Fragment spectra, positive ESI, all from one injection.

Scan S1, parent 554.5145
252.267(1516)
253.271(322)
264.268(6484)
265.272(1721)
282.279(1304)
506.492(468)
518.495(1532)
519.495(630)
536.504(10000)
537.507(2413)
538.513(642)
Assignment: Neutral losses: H2O (water) to 536.504, H4O2 (two waters) to 518.495. C34H67NO4, [M+H]+: Cer 34:1;O3 or an isomer (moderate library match). Only the total of carbons and double bonds is known. Retention 13.3 min.

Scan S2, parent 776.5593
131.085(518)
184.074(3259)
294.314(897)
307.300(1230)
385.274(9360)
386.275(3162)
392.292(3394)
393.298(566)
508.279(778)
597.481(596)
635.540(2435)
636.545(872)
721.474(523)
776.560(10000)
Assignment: Fragments: 385.274 C25H37O3+, 307.300 C21H39O+, 184.074 C5H15NO4P+. Ion formula C45H79NO7P+; adduct and structure open. Retention 11.5 min.

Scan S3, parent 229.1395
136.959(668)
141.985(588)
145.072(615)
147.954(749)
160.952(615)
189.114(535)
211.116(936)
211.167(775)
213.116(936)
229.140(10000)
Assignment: No confident match or formula. Retention 12.5 min.

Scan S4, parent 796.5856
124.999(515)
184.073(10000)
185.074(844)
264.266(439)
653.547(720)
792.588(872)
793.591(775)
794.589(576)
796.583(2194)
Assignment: Ion formula C45H83NO8P+; adduct and structure open. Retention 11.9 min.

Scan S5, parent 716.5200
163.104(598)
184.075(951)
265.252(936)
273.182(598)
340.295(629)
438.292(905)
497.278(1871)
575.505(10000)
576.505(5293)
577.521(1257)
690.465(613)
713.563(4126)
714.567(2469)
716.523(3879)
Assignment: Fragment formulas: 577.521 C37H69O4+, 575.505 C37H67O4+, 265.252 C18H33O+, 184.075 C12H10NO+. Ion formula C39H75NO8P+; adduct and structure open. Likely class: Glycerophospholipids. Retention 13.3 min.

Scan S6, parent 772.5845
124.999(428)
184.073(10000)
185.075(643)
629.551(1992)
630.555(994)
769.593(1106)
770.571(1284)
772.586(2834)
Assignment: Ion formula C43H83NO8P+; adduct and structure open. Retention 12.6 min.

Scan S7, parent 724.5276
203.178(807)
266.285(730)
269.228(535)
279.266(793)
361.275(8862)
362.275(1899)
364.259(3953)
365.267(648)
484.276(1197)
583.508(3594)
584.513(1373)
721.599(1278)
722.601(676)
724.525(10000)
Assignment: Fragment formulas: 583.508 C39H67O3+, 364.259 C18H39NO4P+, 361.275 C23H37O3+, 279.266 C19H35O+, 266.285 C18H36N+, 203.178 C15H23+. Likely formula C41H74NO7P ([M+H]+, ion C41H75NO7P+). Retention 13.8 min.

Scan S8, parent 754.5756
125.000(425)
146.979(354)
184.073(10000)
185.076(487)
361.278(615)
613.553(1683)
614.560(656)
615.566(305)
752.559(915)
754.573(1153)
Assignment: Assigned ions: 614.560 C37H77NO3P+, 613.553 C41H73O3+, 184.073 C5H15NO4P+, 125.000 C2H6O4P+. Ion formula C43H81NO7P+; adduct and structure open. Likely class: Glycerophospholipids. Retention 13.0 min.

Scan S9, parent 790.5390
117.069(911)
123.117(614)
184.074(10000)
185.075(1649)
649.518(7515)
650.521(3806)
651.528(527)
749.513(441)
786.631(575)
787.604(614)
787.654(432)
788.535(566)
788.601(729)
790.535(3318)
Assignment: Ion formula C45H77NO8P+; adduct and structure open. Likely class: Glycerophospholipids. Retention 12.9 min.

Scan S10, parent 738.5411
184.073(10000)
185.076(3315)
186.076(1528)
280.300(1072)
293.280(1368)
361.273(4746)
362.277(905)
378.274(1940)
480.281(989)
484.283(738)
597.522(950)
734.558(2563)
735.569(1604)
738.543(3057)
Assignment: Fragment formulas: 378.274 C19H41NO4P+, 361.273 C23H37O3+, 280.300 C19H38N+, 184.073 C5H15NO4P+. Ion formula C42H77NO7P+; adduct and structure open. Retention 10.9 min.

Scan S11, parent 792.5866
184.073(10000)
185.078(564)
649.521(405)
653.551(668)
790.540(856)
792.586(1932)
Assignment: Main product ions: 649.521 C43H69O4+, 184.073 C5H15NO4P+. [M+H]+ of PC O-38:6, C46H82NO7P (rule-based lipid annotation). Only the total of carbons and double bonds is known. Retention 11.8 min.

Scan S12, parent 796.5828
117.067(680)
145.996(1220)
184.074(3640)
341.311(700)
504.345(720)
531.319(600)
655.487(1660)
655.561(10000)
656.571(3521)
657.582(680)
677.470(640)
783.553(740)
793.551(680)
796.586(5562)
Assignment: Assigned ions: 657.582 C43H77O4+, 656.571 C39H79NO4P+, 504.345 C26H51NO6P+. Ion formula C45H83NO8P+; adduct and structure open. Likely class: Glycerophospholipids. Retention 13.3 min.

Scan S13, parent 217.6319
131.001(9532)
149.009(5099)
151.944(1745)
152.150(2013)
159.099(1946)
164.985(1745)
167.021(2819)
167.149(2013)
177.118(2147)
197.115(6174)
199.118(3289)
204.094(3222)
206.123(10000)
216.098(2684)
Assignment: Unknown. Retention 9.3 min.

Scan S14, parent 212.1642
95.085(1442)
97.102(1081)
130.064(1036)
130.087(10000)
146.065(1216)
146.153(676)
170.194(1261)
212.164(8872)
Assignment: Peaks explained: 130.087 C6H12NO2+, 95.085 C7H11+. Likely formula C12H21NO2 ([M+H]+, ion C12H22NO2+). Retention 14.6 min.

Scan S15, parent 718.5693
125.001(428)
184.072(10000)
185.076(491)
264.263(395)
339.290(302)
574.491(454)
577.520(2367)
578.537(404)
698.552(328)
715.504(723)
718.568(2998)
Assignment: Assigned ions: 577.520 C37H69O4+, 574.491 C33H69NO4P+, 184.072 C5H15NO4P+. Likely formula C40H80NO7P ([M+H]+, ion C40H81NO7P+). Retention 12.4 min.

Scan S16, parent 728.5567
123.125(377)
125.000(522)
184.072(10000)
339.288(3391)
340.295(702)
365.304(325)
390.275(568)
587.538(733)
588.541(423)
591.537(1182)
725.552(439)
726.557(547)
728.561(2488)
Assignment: Fragments: 591.537 C38H71O4+, 587.538 C39H71O3+, 339.288 C21H39O3+, 184.072 C5H15NO4P+, 125.000 C2H6O4P+. Ion formula C41H79NO7P+; adduct and structure open. Likely class: Glycerophospholipids. Retention 12.9 min.

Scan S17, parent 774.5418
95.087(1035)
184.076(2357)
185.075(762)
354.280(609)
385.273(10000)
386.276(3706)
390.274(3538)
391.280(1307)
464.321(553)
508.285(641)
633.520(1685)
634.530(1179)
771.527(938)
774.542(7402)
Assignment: Fragments: 390.274 C20H41NO4P+, 385.273 C25H37O3+. Ion formula C45H77NO7P+; adduct and structure open. Retention 13.3 min.

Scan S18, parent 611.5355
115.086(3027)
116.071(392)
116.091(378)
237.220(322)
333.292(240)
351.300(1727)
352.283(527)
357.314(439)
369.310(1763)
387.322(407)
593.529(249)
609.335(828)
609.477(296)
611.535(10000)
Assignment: Main product ions: 369.310 C21H41N2O3+, 351.300 C21H39N2O2+, 115.086 C5H11N2O+. Likely formula C36H70N2O5 ([M+H]+, ion C36H71N2O5+). Retention 11.8 min.
Structure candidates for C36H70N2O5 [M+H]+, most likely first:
CCCCCCCCCCCCCC(CC(=O)NC(CCCN)C(=O)O)OC(=O)CCCCCCCCCCCC(C)C (in silico) (0.08)
CCCCCCCCCCCCCCC(=O)OC(CCCCCCCCCCCCC)CC(=O)NC(CCCN)C(=O)O (in silico) (0.03)
CC(C)CCCCCCCCCCCC(=O)OC(CCCCCCCCCCC(C)C)CC(=O)NC(CCCN)C(=O)O (in silico) (0.03)
none of these (0.86)

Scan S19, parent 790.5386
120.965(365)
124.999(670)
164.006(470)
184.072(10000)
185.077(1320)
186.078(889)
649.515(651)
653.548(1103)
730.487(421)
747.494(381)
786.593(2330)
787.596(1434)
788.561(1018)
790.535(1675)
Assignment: Fragment formulas: 653.548 C43H73O4+, 184.072 C5H15NO4P+. Ion formula C45H77NO8P+; adduct and structure open. Retention 11.6 min.

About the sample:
Source: Mus musculus
MS platform: maXis
Preparation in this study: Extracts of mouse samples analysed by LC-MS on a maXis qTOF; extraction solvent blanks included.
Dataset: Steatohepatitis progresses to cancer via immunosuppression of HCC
